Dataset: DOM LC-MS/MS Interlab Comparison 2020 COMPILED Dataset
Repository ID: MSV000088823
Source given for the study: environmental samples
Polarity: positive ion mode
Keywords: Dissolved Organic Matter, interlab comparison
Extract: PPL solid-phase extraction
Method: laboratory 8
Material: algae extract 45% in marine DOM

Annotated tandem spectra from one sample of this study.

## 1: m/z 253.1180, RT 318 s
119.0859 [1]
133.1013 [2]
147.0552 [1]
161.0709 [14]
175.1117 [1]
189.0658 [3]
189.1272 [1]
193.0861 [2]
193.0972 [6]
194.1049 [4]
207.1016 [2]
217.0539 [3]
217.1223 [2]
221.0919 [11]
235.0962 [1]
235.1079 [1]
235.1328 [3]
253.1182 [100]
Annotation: Likely formula C12H16N2O4 ([M+H]+, ion C12H17N2O4+). (p = 0.79)

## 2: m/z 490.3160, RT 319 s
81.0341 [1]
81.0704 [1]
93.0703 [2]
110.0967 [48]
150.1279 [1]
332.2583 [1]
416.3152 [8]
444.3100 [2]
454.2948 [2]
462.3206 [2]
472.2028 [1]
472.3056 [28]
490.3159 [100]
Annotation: Ion formula C28H44NO6+; adduct and structure open. (p = 1.00)

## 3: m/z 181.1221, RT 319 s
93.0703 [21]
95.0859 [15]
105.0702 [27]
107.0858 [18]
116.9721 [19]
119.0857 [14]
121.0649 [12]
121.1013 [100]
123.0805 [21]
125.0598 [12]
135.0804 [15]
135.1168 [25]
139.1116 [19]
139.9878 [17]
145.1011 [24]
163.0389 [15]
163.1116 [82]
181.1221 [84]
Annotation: Peaks explained: 163.1116 C11H15O+, 145.1011 C11H13+, 135.1168 C10H15+, 121.1013 C9H13+, 105.0702 C8H9+, 93.0703 C7H9+. Ion formula C11H17O2+; adduct and structure open. (p = 1.00)

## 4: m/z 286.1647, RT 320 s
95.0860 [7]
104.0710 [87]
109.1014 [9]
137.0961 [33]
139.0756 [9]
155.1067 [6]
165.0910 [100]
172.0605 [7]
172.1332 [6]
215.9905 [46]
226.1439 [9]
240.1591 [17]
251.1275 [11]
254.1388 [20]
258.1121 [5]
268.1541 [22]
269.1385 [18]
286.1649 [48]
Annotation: Fragments: 269.1385 C14H21O5+, 268.1541 C14H22NO4+, 254.1388 C13H20NO4+, 165.0910 C10H13O2+, 137.0961 C9H13O+, 104.0710 C4H10NO2+. Ion formula C14H24NO5+; adduct and structure open. (p = 0.99)

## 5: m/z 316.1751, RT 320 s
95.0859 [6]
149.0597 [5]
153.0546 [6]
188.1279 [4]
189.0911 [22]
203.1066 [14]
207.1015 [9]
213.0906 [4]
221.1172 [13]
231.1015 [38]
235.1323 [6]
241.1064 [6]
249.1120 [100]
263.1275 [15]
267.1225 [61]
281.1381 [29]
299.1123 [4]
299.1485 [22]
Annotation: Main product ions: 267.1225 C14H19O5+, 249.1120 C14H17O4+. Likely formula C15H22O6 ([M+NH4]+, ion C15H26NO6+). (p = 0.99)

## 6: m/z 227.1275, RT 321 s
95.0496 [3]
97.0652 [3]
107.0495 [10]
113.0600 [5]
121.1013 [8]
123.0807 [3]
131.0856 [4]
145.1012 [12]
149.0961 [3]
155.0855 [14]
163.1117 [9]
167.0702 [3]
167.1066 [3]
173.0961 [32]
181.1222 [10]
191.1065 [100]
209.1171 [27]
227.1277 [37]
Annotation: Ion formula C12H19O4+; adduct and structure open. (p = 1.00)

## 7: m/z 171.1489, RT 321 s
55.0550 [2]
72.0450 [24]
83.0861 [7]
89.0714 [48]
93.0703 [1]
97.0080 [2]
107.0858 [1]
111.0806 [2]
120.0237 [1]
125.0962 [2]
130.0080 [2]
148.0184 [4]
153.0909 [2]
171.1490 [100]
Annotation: Likely formula C9H18N2O ([M+H]+, ion C9H19N2O+). (p = 0.92).
Possible structures for C9H18N2O [M+H]+ (probability): 3-Cyclohexyl-1,1-dimethylurea, CN(C)C(=O)NC1CCCCC1 0.25; none of these 0.75

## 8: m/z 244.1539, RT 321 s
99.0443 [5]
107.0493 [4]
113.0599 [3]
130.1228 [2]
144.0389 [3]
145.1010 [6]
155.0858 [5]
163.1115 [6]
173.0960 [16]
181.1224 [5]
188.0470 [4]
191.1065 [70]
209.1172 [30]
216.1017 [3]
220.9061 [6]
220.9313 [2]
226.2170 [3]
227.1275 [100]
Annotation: Ion formula C12H22NO4+; adduct and structure open. (p = 1.00)

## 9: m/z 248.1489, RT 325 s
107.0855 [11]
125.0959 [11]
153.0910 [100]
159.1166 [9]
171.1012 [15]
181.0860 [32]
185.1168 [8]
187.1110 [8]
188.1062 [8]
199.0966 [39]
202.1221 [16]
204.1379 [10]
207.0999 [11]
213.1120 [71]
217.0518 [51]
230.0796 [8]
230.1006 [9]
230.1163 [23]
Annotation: Likely formula C11H18O5 ([M+NH4]+, ion C11H22NO5+). (p = 0.97)

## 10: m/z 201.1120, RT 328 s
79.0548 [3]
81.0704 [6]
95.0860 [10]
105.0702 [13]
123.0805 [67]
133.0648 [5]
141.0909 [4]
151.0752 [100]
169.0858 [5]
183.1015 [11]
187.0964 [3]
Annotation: Ion formula C10H17O4+; adduct and structure open. (p = 1.00)

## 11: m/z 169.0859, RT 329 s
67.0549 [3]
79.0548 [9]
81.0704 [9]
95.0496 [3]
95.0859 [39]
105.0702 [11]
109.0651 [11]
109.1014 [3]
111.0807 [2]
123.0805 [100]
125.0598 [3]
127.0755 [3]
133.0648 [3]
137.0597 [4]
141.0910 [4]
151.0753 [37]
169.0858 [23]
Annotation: Fragments: 123.0805 C8H11O+, 95.0859 C7H11+. Ion formula C9H13O3+; adduct and structure open. (p = 1.00)

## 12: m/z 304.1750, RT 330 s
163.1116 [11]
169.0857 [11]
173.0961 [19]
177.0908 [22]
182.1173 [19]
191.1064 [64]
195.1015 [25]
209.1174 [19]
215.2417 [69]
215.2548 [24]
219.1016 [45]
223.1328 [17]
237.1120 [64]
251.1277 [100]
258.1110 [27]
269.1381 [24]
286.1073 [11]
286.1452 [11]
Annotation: Peaks explained: 251.1277 C14H19O4+, 237.1120 C13H17O4+, 219.1016 C13H15O3+, 191.1064 C12H15O2+. Likely formula C14H22O6 ([M+NH4]+, ion C14H26NO6+). (p = 0.95)

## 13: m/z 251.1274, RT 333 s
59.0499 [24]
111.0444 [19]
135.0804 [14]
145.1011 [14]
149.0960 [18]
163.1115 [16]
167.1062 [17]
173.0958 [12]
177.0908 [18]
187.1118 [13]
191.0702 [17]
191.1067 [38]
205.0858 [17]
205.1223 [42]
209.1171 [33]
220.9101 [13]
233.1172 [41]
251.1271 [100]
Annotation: Fragment formulas: 233.1172 C14H17O3+, 205.1223 C13H17O2+. Ion formula C14H19O4+; adduct and structure open. (p = 0.99) Possibly an in-source product of 12.

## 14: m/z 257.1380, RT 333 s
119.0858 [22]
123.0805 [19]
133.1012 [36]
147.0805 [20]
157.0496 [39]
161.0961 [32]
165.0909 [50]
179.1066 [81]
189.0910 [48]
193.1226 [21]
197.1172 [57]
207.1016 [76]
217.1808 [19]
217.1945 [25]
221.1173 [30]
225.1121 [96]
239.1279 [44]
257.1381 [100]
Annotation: Ion formula C13H21O5+; adduct and structure open. (p = 1.00)

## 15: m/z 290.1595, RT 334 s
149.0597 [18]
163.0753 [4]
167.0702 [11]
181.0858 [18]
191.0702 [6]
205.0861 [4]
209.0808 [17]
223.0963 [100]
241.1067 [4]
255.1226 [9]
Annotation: Ion formula C13H24NO6+; adduct and structure open. (p = 1.00)

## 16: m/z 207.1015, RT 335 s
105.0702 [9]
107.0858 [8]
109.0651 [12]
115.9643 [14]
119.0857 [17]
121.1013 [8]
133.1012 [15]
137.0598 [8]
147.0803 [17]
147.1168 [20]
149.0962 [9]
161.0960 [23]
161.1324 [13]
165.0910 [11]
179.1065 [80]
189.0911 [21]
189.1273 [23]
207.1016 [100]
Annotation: Assigned ions: 189.0911 C12H13O2+, 179.1065 C11H15O2+, 161.0960 C11H13O+, 147.0803 C10H11O+, 133.1012 C10H13+, 119.0857 C9H11+. Ion formula C12H15O3+; adduct and structure open. (p = 1.00) Co-elutes with 14, which gives this ion as a fragment: possibly formed in the source.

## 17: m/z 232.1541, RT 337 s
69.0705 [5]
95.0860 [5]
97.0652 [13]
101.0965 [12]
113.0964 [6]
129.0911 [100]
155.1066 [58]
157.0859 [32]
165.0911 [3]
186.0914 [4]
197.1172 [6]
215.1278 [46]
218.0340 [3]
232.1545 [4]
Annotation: Fragment formulas: 215.1278 C11H19O4+, 155.1066 C9H15O2+, 129.0911 C7H13O2+. Ion formula C11H22NO4+; adduct and structure open. (p = 1.00)

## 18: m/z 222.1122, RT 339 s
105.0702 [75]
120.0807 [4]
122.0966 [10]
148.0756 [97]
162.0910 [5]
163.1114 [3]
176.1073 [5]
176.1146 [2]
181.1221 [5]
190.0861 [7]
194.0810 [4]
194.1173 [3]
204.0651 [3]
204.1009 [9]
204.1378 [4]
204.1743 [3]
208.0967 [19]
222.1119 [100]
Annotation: Main product ions: 208.0967 C11H14NO3+, 190.0861 C11H12NO2+, 162.0910 C10H12NO+, 148.0756 C9H10NO+, 122.0966 C8H12N+, 105.0702 C8H9+. Likely formula C12H15NO3 ([M+H]+, ion C12H16NO3+). Likely class: Fatty Acyls. (p = 0.97).
Possible structures for C12H15NO3 [M+H]+ (probability): methyl 3-oxo-3-(2-phenylethylamino)propanoate, COC(=O)CC(=O)NCCc1ccccc1 0.18; O=C(O)CCC(=O)NCCc1ccccc1 0.04; none of these 0.78

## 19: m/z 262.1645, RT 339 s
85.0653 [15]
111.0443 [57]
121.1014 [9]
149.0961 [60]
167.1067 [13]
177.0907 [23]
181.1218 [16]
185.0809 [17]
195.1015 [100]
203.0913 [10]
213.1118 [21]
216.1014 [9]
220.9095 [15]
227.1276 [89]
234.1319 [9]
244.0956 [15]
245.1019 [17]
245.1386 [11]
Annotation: Likely formula C12H20O5 ([M+NH4]+, ion C12H24NO5+). (p = 0.97)

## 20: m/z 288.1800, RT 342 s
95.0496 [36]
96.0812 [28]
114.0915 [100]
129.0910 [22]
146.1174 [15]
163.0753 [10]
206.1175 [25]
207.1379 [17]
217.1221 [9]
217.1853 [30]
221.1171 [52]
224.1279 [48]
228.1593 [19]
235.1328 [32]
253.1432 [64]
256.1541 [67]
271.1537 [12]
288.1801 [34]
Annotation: Fragment formulas: 256.1541 C13H22NO4+, 253.1432 C14H21O4+, 221.1171 C13H17O3+, 114.0915 C6H12NO+. Ion formula C14H26NO5+; adduct and structure open. (p = 0.99)

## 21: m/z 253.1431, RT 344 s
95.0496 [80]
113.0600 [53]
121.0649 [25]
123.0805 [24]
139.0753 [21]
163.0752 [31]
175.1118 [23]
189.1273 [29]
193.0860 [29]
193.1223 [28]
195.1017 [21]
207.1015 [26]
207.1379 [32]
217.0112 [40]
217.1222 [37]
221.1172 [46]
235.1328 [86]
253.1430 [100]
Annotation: Ion formula C14H21O4+; adduct and structure open. (p = 1.00)

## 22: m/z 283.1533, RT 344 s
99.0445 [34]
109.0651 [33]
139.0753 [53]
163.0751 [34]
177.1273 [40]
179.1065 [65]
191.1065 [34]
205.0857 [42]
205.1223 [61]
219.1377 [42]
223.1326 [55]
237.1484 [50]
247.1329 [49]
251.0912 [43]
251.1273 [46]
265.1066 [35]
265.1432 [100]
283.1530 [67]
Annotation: Peaks explained: 265.1432 C15H21O4+, 223.1326 C13H19O3+, 205.1223 C13H17O2+, 179.1065 C11H15O2+. Likely formula C15H22O5 ([M+H]+, ion C15H23O5+). (p = 1.00).
Possible structures for C15H22O5 [M+H]+ (probability): artemisinin, CC1CCC2C(C)C(=O)OC3OC4(C)CCC1C32OO4 0.44; CCC1C(=O)OC2OC3(C)CCC4CCCC1C42OO3 0.11; 3,4-dimethyl-5-carboxyethyl-2-furanhexanoic acid, Cc1c(CCCCCC(=O)O)oc(CCC(=O)O)c1C 0.10; CC1CCC2C3(COC4OC5(C)CCC1C42OO5)CO3 0.09; CC1COC2OC3(C)CCC4C(C)C(=O)CC1C24OO3 0.04; none of these 0.22

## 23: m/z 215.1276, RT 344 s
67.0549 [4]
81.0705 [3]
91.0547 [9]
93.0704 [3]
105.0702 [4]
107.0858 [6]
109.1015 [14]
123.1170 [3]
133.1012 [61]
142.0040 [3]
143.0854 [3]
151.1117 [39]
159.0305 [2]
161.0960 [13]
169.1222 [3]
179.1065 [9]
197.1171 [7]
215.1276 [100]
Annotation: Peaks explained: 151.1117 C10H15O+, 133.1012 C10H13+. Ion formula C11H19O4+; adduct and structure open. (p = 1.00)

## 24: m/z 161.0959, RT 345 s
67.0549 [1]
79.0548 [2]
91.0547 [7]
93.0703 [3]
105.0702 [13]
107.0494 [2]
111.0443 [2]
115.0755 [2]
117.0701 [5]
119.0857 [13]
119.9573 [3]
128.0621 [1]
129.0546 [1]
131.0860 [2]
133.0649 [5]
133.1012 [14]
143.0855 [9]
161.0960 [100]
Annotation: Fragment formulas: 133.1012 C10H13+, 119.0857 C9H11+, 105.0702 C8H9+. Ion formula C11H13O+; adduct and structure open. May be an in-source fragment. (p = 1.00)

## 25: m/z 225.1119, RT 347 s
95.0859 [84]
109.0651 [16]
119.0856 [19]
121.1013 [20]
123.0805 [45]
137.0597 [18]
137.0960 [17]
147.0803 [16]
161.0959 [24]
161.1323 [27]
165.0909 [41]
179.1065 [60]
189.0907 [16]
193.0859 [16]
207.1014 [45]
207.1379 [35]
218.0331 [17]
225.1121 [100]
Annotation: Fragment formulas: 207.1014 C12H15O3+, 179.1065 C11H15O2+, 165.0909 C10H13O2+, 161.0959 C11H13O+, 123.0805 C8H11O+, 95.0859 C7H11+. Likely formula C12H16O4 ([M+H]+, ion C12H17O4+). (p = 0.87)

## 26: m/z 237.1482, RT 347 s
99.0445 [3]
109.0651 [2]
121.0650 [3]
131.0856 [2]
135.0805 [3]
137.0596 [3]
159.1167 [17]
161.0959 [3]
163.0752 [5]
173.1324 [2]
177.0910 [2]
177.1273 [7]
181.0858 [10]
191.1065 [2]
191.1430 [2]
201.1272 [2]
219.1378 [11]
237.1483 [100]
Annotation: Ion formula C14H21O3+; adduct and structure open. (p = 1.00)

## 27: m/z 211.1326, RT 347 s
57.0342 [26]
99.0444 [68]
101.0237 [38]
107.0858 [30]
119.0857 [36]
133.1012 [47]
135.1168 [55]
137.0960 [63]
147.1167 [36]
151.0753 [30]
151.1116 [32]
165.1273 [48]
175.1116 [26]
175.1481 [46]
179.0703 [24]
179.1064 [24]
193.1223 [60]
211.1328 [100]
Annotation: Ion formula C12H19O3+; adduct and structure open. (p = 0.99)

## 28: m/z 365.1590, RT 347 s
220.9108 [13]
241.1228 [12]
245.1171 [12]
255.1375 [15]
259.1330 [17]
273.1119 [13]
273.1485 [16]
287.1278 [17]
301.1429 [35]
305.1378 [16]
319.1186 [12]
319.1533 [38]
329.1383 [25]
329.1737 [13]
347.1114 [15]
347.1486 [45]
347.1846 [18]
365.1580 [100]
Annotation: Likely formula C19H24O7 ([M+H]+, ion C19H25O7+). (p = 0.94)

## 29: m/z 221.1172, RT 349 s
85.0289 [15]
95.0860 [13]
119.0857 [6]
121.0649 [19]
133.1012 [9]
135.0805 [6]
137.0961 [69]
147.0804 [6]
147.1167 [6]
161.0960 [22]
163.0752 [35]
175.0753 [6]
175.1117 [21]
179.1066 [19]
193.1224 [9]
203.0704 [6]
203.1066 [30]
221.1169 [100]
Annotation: Fragments: 163.0752 C10H11O2+, 137.0961 C9H13O+. Ion formula C13H17O3+; adduct and structure open. (p = 1.00)
